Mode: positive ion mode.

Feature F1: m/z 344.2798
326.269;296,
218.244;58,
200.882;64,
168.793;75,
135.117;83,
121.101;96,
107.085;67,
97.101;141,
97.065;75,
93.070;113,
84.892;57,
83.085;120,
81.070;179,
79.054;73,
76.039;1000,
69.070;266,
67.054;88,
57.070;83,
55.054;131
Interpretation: Ion formula C19H38NO4+; adduct and structure open. Estimated probability 1.00. RT 8.1 min.
Peak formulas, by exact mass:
326.269 = C19H36NO3+ loss of H2O
135.117 = C10H15+
121.101 = C9H13+
107.085 = C8H11+
97.101 = C7H13+
97.065 = C6H9O+
93.070 = C7H9+
83.085 = C6H11+
81.070 = C6H9+
79.054 = C6H7+
76.039 = C2H6NO2+
69.070 = C5H9+
67.054 = C5H7+
57.070 = C4H9+
55.054 = C4H7+

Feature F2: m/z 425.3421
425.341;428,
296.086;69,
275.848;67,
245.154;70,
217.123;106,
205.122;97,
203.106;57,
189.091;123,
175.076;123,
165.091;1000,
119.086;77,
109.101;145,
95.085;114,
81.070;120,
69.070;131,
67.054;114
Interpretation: Ion formula C29H45O2+; adduct and structure open. Estimated probability 0.98. RT 8.1 min.
Peak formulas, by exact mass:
425.341 = precursor
245.154 = C16H21O2+ loss of C13H24
217.123 = C14H17O2+
205.122 = C13H17O2+
203.106 = C13H15O2+
189.091 = C12H13O2+
175.076 = C11H11O2+
165.091 = C10H13O2+
119.086 = C9H11+
109.101 = C8H13+
95.085 = C7H11+
81.070 = C6H9+
69.070 = C5H9+
67.054 = C5H7+

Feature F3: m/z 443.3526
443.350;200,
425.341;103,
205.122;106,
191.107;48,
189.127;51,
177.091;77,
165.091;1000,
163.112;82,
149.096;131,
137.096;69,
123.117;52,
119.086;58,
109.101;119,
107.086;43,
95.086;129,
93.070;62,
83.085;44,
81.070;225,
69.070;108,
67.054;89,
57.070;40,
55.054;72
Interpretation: Ion formula C29H47O3+; adduct and structure open. Class: Prenol lipids. Estimated probability 1.00. RT 8.1 min.
Peak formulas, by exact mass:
443.350 = precursor
425.341 = C29H45O2+ loss of H2O
205.122 = C13H17O2+
191.107 = C12H15O2+
189.127 = C13H17O+
177.091 = C11H13O2+
165.091 = C10H13O2+
163.112 = C11H15O+
149.096 = C10H13O+
137.096 = C9H13O+
123.117 = C9H15+
119.086 = C9H11+
109.101 = C8H13+
107.086 = C8H11+
95.086 = C7H11+
93.070 = C7H9+
83.085 = C6H11+
81.070 = C6H9+
69.070 = C5H9+
67.054 = C5H7+
57.070 = C4H9+
55.054 = C4H7+

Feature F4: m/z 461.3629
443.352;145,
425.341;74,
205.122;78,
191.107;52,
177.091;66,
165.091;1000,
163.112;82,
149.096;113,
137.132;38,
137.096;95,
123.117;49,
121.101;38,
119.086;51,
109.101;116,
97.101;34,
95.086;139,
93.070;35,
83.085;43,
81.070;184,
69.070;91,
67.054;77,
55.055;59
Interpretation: Ion formula C29H49O4+; adduct and structure open. Class: Prenol lipids. Estimated probability 1.00. RT 8.1 min.
Peak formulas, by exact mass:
443.352 = C29H47O3+ loss of H2O
425.341 = C29H45O2+ loss of 2 H2O
205.122 = C13H17O2+
191.107 = C12H15O2+
177.091 = C11H13O2+
165.091 = C10H13O2+
163.112 = C11H15O+
149.096 = C10H13O+
137.096 = C9H13O+
123.117 = C9H15+
119.086 = C9H11+
109.101 = C8H13+
95.086 = C7H11+
83.085 = C6H11+
81.070 = C6H9+
69.070 = C5H9+
67.054 = C5H7+
55.055 = C4H7+

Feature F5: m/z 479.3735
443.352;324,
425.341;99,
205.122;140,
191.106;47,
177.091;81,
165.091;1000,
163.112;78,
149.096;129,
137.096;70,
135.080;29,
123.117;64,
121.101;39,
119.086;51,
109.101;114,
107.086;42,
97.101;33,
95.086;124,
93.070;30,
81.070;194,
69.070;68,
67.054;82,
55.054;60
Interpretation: Ion formula C29H51O5+; adduct and structure open. Class: Prenol lipids. Estimated probability 1.00. RT 8.1 min.
Peak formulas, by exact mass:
443.352 = C29H47O3+ loss of 2 H2O
425.341 = C29H45O2+ loss of 3 H2O
205.122 = C13H17O2+
191.106 = C12H15O2+
177.091 = C11H13O2+
165.091 = C10H13O2+
163.112 = C11H15O+
149.096 = C10H13O+
137.096 = C9H13O+
123.117 = C9H15+
119.086 = C9H11+
109.101 = C8H13+
107.086 = C8H11+
95.086 = C7H11+
81.070 = C6H9+
69.070 = C5H9+
67.054 = C5H7+
55.054 = C4H7+

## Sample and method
Species: Mus musculus
MS platform: Q Exactive
Study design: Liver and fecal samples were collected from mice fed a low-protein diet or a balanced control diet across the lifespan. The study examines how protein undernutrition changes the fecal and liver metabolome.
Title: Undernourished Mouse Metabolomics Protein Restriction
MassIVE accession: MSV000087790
